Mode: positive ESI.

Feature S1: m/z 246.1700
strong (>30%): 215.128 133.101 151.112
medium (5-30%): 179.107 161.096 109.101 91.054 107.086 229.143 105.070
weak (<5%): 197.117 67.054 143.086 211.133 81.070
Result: The ion is C12H24NO4+. Elutes at 466 s.
Peak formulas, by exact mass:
- 67.054 C5H7+
- 91.054 C7H7+
- 105.070 C8H9+
- 107.086 C8H11+
- 109.101 C8H13+
- 133.101 C10H13+
- 151.112 C10H15O+
- 161.096 C11H13O+
- 179.107 C11H15O2+
- 197.117 C11H17O3+
- 215.128 C11H19O4+
- 229.143 C12H21O4+

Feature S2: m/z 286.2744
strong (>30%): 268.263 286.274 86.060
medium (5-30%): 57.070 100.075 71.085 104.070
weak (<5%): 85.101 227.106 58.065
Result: Ion C17H36NO2+, likely [M+H]+ of C17H35NO2; structure open. Elutes at 473 s.
Peak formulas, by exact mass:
- 57.070 C4H9+
- 71.085 C5H11+
- 85.101 C6H13+
- 86.060 C4H8NO+
- 100.075 C5H10NO+
- 104.070 C4H10NO2+
- 268.263 C17H34NO+
- 286.274 C17H36NO2+ (precursor)

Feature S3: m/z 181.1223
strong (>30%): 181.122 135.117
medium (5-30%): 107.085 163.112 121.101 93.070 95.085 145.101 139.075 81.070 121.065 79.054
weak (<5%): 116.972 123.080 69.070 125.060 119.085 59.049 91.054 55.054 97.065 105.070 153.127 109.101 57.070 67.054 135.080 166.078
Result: Putatively Dihydroactinidiolide (C11H16O2, [M+H]+): CC1(C)CCCC2(C)OC(=O)C=C12. Elutes at 468 s.
Peak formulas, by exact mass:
- 55.054 C4H7+
- 57.070 C4H9+
- 59.049 C3H7O+
- 67.054 C5H7+
- 69.070 C5H9+
- 79.054 C6H7+
- 81.070 C6H9+
- 91.054 C7H7+
- 93.070 C7H9+
- 95.085 C7H11+
- 97.065 C6H9O+
- 105.070 C8H9+
- 107.085 C8H11+
- 109.101 C8H13+
- 119.085 C9H11+
- 121.065 C8H9O+
- 121.101 C9H13+
- 123.080 C8H11O+
- 125.060 C7H9O2+
- 135.117 C10H15+
- 139.075 C8H11O2+
- 145.101 C11H13+
- 153.127 C10H17O+
- 163.112 C11H15O+
- 181.122 C11H17O2+ (precursor)

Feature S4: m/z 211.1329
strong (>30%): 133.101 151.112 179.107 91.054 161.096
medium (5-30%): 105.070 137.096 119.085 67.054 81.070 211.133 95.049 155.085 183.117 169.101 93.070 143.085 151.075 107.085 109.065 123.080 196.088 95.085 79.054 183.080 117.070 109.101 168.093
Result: The ion is C12H19O3+. Elutes at 466 s.
Peak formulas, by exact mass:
- 67.054 C5H7+
- 79.054 C6H7+
- 81.070 C6H9+
- 91.054 C7H7+
- 93.070 C7H9+
- 95.049 C6H7O+
- 95.085 C7H11+
- 105.070 C8H9+
- 107.085 C8H11+
- 109.065 C7H9O+
- 109.101 C8H13+
- 117.070 C9H9+
- 119.085 C9H11+
- 123.080 C8H11O+
- 133.101 C10H13+
- 137.096 C9H13O+
- 143.085 C11H11+
- 151.075 C9H11O2+
- 151.112 C10H15O+
- 161.096 C11H13O+
- 179.107 C11H15O2+
- 211.133 C12H19O3+ (precursor)

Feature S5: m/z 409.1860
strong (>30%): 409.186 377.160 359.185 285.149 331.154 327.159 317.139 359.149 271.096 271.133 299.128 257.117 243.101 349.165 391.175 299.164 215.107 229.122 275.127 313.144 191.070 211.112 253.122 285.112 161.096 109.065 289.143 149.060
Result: Ion C21H29O8+, likely [M+H]+ of C21H28O8; structure open. Elutes at 469 s.
Peak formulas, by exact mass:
- 109.065 C7H9O+
- 149.060 C9H9O2+
- 161.096 C11H13O+
- 191.070 C11H11O3+
- 211.112 C15H15O+
- 215.107 C14H15O2+
- 229.122 C15H17O2+
- 243.101 C15H15O3+
- 257.117 C16H17O3+
- 271.133 C17H19O3+
- 275.127 C16H19O4+
- 285.149 C18H21O3+
- 289.143 C17H21O4+
- 299.128 C18H19O4+
- 299.164 C19H23O3+
- 313.144 C19H21O4+
- 317.139 C18H21O5+
- 327.159 C20H23O4+
- 331.154 C19H23O5+
- 349.165 C19H25O6+
- 359.149 C20H23O6+
- 377.160 C20H25O7+
- 391.175 C21H27O7+
- 409.186 C21H29O8+ (precursor)

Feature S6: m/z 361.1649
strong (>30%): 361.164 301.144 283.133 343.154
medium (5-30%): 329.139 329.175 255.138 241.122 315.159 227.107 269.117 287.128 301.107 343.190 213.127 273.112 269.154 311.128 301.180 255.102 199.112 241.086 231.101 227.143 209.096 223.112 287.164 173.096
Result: The ion is C20H25O6+. Elutes at 469 s.
Peak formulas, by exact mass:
- 173.096 C12H13O+
- 199.112 C14H15O+
- 209.096 C15H13O+
- 213.127 C15H17O+
- 223.112 C16H15O+
- 227.107 C15H15O2+
- 227.143 C16H19O+
- 231.101 C14H15O3+
- 241.086 C15H13O3+
- 241.122 C16H17O2+
- 255.102 C16H15O3+
- 255.138 C17H19O2+
- 269.117 C17H17O3+
- 269.154 C18H21O2+
- 273.112 C16H17O4+
- 283.133 C18H19O3+
- 287.128 C17H19O4+
- 287.164 C18H23O3+
- 301.107 C17H17O5+
- 301.144 C18H21O4+
- 311.128 C19H19O4+
- 315.159 C19H23O4+
- 329.139 C19H21O5+
- 343.154 C20H23O5+
- 361.164 C20H25O6+ (precursor)

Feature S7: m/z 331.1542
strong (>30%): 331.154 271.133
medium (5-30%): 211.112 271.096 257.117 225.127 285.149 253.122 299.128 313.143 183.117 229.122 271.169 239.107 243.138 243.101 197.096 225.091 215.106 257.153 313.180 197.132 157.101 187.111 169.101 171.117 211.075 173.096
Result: The ion is C19H23O5+. Elutes at 468 s.
Peak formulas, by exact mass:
- 157.101 C12H13+
- 169.101 C13H13+
- 171.117 C13H15+
- 173.096 C12H13O+
- 183.117 C14H15+
- 187.111 C13H15O+
- 197.096 C14H13O+
- 197.132 C15H17+
- 211.075 C14H11O2+
- 211.112 C15H15O+
- 215.106 C14H15O2+
- 225.091 C15H13O2+
- 225.127 C16H17O+
- 229.122 C15H17O2+
- 239.107 C16H15O2+
- 243.101 C15H15O3+
- 243.138 C16H19O2+
- 253.122 C17H17O2+
- 257.117 C16H17O3+
- 257.153 C17H21O2+
- 271.096 C16H15O4+
- 271.133 C17H19O3+
- 285.149 C18H21O3+
- 299.128 C18H19O4+
- 313.143 C19H21O4+
- 331.154 C19H23O5+ (precursor)

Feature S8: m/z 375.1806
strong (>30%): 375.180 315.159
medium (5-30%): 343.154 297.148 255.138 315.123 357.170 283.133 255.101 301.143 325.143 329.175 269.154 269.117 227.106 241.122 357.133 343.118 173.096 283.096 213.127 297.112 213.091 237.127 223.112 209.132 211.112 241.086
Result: The ion is C21H27O6+. Elutes at 469 s.
Peak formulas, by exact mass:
- 173.096 C12H13O+
- 209.132 C16H17+
- 211.112 C15H15O+
- 213.091 C14H13O2+
- 213.127 C15H17O+
- 223.112 C16H15O+
- 227.106 C15H15O2+
- 237.127 C17H17O+
- 241.086 C15H13O3+
- 241.122 C16H17O2+
- 255.101 C16H15O3+
- 255.138 C17H19O2+
- 269.117 C17H17O3+
- 269.154 C18H21O2+
- 283.133 C18H19O3+
- 297.112 C18H17O4+
- 297.148 C19H21O3+
- 301.143 C18H21O4+
- 315.123 C18H19O5+
- 315.159 C19H23O4+
- 325.143 C20H21O4+
- 329.175 C20H25O4+
- 343.154 C20H23O5+
- 357.170 C21H25O5+
- 375.180 C21H27O6+ (precursor)

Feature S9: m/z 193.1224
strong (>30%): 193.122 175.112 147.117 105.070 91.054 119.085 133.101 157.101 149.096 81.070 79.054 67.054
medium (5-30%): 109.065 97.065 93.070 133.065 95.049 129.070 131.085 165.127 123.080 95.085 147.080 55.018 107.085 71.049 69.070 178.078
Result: The ion is C12H17O2+. Elutes at 472 s.
Peak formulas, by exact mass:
- 55.018 C3H3O+
- 67.054 C5H7+
- 69.070 C5H9+
- 71.049 C4H7O+
- 79.054 C6H7+
- 81.070 C6H9+
- 91.054 C7H7+
- 93.070 C7H9+
- 95.049 C6H7O+
- 95.085 C7H11+
- 97.065 C6H9O+
- 105.070 C8H9+
- 107.085 C8H11+
- 109.065 C7H9O+
- 119.085 C9H11+
- 123.080 C8H11O+
- 129.070 C10H9+
- 131.085 C10H11+
- 133.065 C9H9O+
- 133.101 C10H13+
- 147.080 C10H11O+
- 147.117 C11H15+
- 149.096 C10H13O+
- 157.101 C12H13+
- 165.127 C11H17O+
- 175.112 C12H15O+
- 193.122 C12H17O2+ (precursor)

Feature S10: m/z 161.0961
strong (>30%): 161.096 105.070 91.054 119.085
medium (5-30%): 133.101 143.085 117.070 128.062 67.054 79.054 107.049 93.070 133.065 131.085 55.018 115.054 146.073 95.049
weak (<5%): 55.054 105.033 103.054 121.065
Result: The ion is C11H13O+. Elutes at 466 s.
Peak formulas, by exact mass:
- 55.018 C3H3O+
- 55.054 C4H7+
- 67.054 C5H7+
- 79.054 C6H7+
- 91.054 C7H7+
- 93.070 C7H9+
- 95.049 C6H7O+
- 103.054 C8H7+
- 105.033 C7H5O+
- 105.070 C8H9+
- 107.049 C7H7O+
- 115.054 C9H7+
- 117.070 C9H9+
- 119.085 C9H11+
- 128.062 C10H8+•
- 131.085 C10H11+
- 133.065 C9H9O+
- 133.101 C10H13+
- 143.085 C11H11+
- 161.096 C11H13O+ (precursor)

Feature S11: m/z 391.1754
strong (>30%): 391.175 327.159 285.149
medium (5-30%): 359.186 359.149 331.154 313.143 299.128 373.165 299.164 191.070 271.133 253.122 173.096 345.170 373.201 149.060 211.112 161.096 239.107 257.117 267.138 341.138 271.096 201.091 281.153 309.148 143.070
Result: The ion is C21H27O7+. Class: Prenol lipids. Elutes at 468 s.
Peak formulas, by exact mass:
- 143.070 C7H11O3+
- 149.060 C9H9O2+
- 161.096 C11H13O+
- 173.096 C12H13O+
- 191.070 C11H11O3+
- 201.091 C13H13O2+
- 211.112 C15H15O+
- 239.107 C16H15O2+
- 253.122 C17H17O2+
- 257.117 C16H17O3+
- 267.138 C18H19O2+
- 271.096 C16H15O4+
- 271.133 C17H19O3+
- 281.153 C19H21O2+
- 285.149 C18H21O3+
- 299.128 C18H19O4+
- 299.164 C19H23O3+
- 309.148 C20H21O3+
- 313.143 C19H21O4+
- 327.159 C20H23O4+
- 331.154 C19H23O5+
- 341.138 C20H21O5+
- 345.170 C20H25O5+
- 359.149 C20H23O6+
- 373.165 C21H25O6+
- 391.175 C21H27O7+ (precursor)

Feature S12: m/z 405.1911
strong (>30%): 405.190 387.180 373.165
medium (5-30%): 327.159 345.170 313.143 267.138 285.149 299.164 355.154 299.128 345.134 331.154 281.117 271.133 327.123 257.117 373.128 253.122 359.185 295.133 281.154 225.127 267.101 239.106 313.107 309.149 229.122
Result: Ion C22H29O7+, likely [M+H]+ of C22H28O7; structure open. Elutes at 470 s.
Peak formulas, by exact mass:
- 225.127 C16H17O+
- 229.122 C15H17O2+
- 239.106 C16H15O2+
- 253.122 C17H17O2+
- 257.117 C16H17O3+
- 267.138 C18H19O2+
- 271.133 C17H19O3+
- 281.154 C19H21O2+
- 285.149 C18H21O3+
- 295.133 C19H19O3+
- 299.128 C18H19O4+
- 299.164 C19H23O3+
- 309.149 C20H21O3+
- 313.143 C19H21O4+
- 327.123 C19H19O5+
- 327.159 C20H23O4+
- 331.154 C19H23O5+
- 345.134 C19H21O6+
- 345.170 C20H25O5+
- 355.154 C21H23O5+
- 359.185 C21H27O5+
- 373.165 C21H25O6+
- 387.180 C22H27O6+
- 405.190 C22H29O7+ (precursor)

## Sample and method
Mass spectrometer: Orbitrap Fusion Lumos
Material: algal extract mixed with marine dissolved organic matter
Method: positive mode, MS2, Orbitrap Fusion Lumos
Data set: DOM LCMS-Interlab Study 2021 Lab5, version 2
